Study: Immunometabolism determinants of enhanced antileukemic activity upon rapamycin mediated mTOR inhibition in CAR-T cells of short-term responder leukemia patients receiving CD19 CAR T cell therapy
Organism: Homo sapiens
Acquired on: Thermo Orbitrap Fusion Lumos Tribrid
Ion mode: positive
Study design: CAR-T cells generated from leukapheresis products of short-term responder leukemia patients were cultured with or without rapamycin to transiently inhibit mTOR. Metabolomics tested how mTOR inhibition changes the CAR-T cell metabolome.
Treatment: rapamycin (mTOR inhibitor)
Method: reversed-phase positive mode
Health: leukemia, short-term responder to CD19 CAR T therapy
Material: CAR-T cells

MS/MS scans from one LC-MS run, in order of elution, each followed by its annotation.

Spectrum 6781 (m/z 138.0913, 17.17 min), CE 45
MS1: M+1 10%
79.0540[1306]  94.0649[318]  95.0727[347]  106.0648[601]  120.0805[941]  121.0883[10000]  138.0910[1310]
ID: Fragments: 120.0805 C8H10N+, 106.0648 C7H8N+, 79.0540 C6H7+. Composition C8H12NO+; not identified further.
Structure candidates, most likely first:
  0.17 2,4,6-Trimethylpyridine 1-oxide, Cc1cc(C)[n+]([O-])c(C)c1 as [M+H]+
  0.06 1-hydroxy-2,3,6-trimethylpyridin-1-ium, Cc1ccc(C)[n+](O)c1C as [M]+
  0.77 none of these

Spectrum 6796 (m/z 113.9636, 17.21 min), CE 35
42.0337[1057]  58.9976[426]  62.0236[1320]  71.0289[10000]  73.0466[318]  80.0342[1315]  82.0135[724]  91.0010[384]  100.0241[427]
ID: Not annotated.

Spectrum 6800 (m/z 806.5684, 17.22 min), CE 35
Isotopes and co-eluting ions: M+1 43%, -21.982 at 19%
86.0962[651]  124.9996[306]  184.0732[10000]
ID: Main product ions: 184.0732 C5H15NO4P+, 86.0962 C5H12N+. [M+H]+ of PC 38:6, C46H80NO8P.

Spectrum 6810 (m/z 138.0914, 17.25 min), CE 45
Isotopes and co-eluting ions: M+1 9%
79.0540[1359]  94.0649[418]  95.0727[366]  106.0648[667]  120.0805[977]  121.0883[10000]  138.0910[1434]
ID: Assigned ions: 120.0805 C8H10N+, 106.0648 C7H8N+, 79.0540 C6H7+. Composition C8H12NO+; not identified further.
Structure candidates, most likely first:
  0.17 2,4,6-Trimethylpyridine 1-oxide, Cc1cc(C)[n+]([O-])c(C)c1 as [M+H]+
  0.06 1-hydroxy-2,3,6-trimethylpyridin-1-ium, Cc1ccc(C)[n+](O)c1C as [M]+
  0.77 none of these

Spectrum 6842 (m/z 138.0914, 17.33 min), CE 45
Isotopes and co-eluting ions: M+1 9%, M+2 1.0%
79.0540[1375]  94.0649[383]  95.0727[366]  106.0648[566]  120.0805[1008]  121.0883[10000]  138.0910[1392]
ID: Fragment formulas: 120.0805 C8H10N+, 106.0648 C7H8N+, 79.0540 C6H7+. Composition C8H12NO+; not identified further.
Structure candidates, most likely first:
  0.17 2,4,6-Trimethylpyridine 1-oxide, Cc1cc(C)[n+]([O-])c(C)c1 as [M+H]+
  0.06 1-hydroxy-2,3,6-trimethylpyridin-1-ium, Cc1ccc(C)[n+](O)c1C as [M]+
  0.77 none of these

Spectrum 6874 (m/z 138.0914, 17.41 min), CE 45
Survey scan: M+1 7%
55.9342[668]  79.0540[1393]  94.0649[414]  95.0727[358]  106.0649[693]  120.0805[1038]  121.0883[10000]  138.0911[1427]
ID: Peaks explained: 120.0805 C8H10N+, 106.0649 C7H8N+, 94.0649 C6H8N+, 79.0540 C6H7+. Composition C8H12NO+; not identified further.
Structure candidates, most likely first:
  0.17 2,4,6-Trimethylpyridine 1-oxide, Cc1cc(C)[n+]([O-])c(C)c1 as [M+H]+
  0.06 1-hydroxy-2,3,6-trimethylpyridin-1-ium, Cc1ccc(C)[n+](O)c1C as [M]+
  0.77 none of these

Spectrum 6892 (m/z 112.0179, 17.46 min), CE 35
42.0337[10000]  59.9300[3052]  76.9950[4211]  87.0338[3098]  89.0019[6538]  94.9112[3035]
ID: Not annotated.

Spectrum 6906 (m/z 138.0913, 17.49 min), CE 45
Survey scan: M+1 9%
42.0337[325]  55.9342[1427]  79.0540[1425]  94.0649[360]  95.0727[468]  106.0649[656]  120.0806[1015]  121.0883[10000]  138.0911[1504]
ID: Fragments: 120.0806 C8H10N+, 106.0649 C7H8N+, 79.0540 C6H7+. Composition C8H12NO+; not identified further.
Structure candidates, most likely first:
  0.17 2,4,6-Trimethylpyridine 1-oxide, Cc1cc(C)[n+]([O-])c(C)c1 as [M+H]+
  0.06 1-hydroxy-2,3,6-trimethylpyridin-1-ium, Cc1ccc(C)[n+](O)c1C as [M]+
  0.77 none of these

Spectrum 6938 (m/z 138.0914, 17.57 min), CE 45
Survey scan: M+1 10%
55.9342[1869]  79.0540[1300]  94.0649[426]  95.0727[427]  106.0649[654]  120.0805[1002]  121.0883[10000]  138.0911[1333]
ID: Main product ions: 120.0805 C8H10N+, 79.0540 C6H7+. Composition C8H12NO+; not identified further.
Structure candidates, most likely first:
  0.17 2,4,6-Trimethylpyridine 1-oxide, Cc1cc(C)[n+]([O-])c(C)c1 as [M+H]+
  0.06 1-hydroxy-2,3,6-trimethylpyridin-1-ium, Cc1ccc(C)[n+](O)c1C as [M]+
  0.77 none of these

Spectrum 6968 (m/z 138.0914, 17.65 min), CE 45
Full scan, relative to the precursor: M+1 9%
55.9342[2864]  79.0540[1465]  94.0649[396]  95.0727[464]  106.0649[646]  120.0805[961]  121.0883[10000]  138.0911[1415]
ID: Peaks explained: 120.0805 C8H10N+, 79.0540 C6H7+. Composition C8H12NO+; not identified further.
Structure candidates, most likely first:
  0.17 2,4,6-Trimethylpyridine 1-oxide, Cc1cc(C)[n+]([O-])c(C)c1 as [M+H]+
  0.06 1-hydroxy-2,3,6-trimethylpyridin-1-ium, Cc1ccc(C)[n+](O)c1C as [M]+
  0.77 none of these

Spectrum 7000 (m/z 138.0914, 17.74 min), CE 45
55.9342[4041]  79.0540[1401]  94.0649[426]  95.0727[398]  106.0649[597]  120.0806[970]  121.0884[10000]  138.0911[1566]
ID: Main product ions: 120.0806 C8H10N+, 106.0649 C7H8N+, 79.0540 C6H7+. Composition C8H12NO+; not identified further.
Structure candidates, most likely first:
  0.17 2,4,6-Trimethylpyridine 1-oxide, Cc1cc(C)[n+]([O-])c(C)c1 as [M+H]+
  0.06 1-hydroxy-2,3,6-trimethylpyridin-1-ium, Cc1ccc(C)[n+](O)c1C as [M]+
  0.77 none of these

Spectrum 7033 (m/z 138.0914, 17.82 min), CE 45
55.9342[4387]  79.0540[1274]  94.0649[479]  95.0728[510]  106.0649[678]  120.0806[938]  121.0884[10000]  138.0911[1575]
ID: Main product ions: 120.0806 C8H10N+, 106.0649 C7H8N+, 79.0540 C6H7+. Composition C8H12NO+; not identified further.
Structure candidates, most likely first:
  0.17 2,4,6-Trimethylpyridine 1-oxide, Cc1cc(C)[n+]([O-])c(C)c1 as [M+H]+
  0.06 1-hydroxy-2,3,6-trimethylpyridin-1-ium, Cc1ccc(C)[n+](O)c1C as [M]+
  0.77 none of these

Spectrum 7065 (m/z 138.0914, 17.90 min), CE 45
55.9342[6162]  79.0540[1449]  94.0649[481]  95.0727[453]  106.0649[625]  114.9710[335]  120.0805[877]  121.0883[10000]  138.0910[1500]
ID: Assigned ions: 120.0805 C8H10N+, 106.0649 C7H8N+, 79.0540 C6H7+. Composition C8H12NO+; not identified further.
Structure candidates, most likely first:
  0.17 2,4,6-Trimethylpyridine 1-oxide, Cc1cc(C)[n+]([O-])c(C)c1 as [M+H]+
  0.06 1-hydroxy-2,3,6-trimethylpyridin-1-ium, Cc1ccc(C)[n+](O)c1C as [M]+
  0.77 none of these

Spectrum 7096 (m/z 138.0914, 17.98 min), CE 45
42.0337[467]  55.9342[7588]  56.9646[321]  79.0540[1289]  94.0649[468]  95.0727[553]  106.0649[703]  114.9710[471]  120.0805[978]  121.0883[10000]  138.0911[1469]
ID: Assigned ions: 120.0805 C8H10N+, 106.0649 C7H8N+, 94.0649 C6H8N+, 79.0540 C6H7+. Composition C8H12NO+; not identified further.
Structure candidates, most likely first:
  0.17 2,4,6-Trimethylpyridine 1-oxide, Cc1cc(C)[n+]([O-])c(C)c1 as [M+H]+
  0.06 1-hydroxy-2,3,6-trimethylpyridin-1-ium, Cc1ccc(C)[n+](O)c1C as [M]+
  0.77 none of these

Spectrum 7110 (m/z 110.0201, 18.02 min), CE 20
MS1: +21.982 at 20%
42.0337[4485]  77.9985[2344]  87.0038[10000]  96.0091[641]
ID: No confident match or formula.

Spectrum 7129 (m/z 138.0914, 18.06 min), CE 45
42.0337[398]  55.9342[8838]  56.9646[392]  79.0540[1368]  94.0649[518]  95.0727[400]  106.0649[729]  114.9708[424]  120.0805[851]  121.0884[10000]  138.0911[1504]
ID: Main product ions: 120.0805 C8H10N+, 79.0540 C6H7+. Composition C8H12NO+; not identified further.
Structure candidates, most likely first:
  0.17 2,4,6-Trimethylpyridine 1-oxide, Cc1cc(C)[n+]([O-])c(C)c1 as [M+H]+
  0.06 1-hydroxy-2,3,6-trimethylpyridin-1-ium, Cc1ccc(C)[n+](O)c1C as [M]+
  0.77 none of these
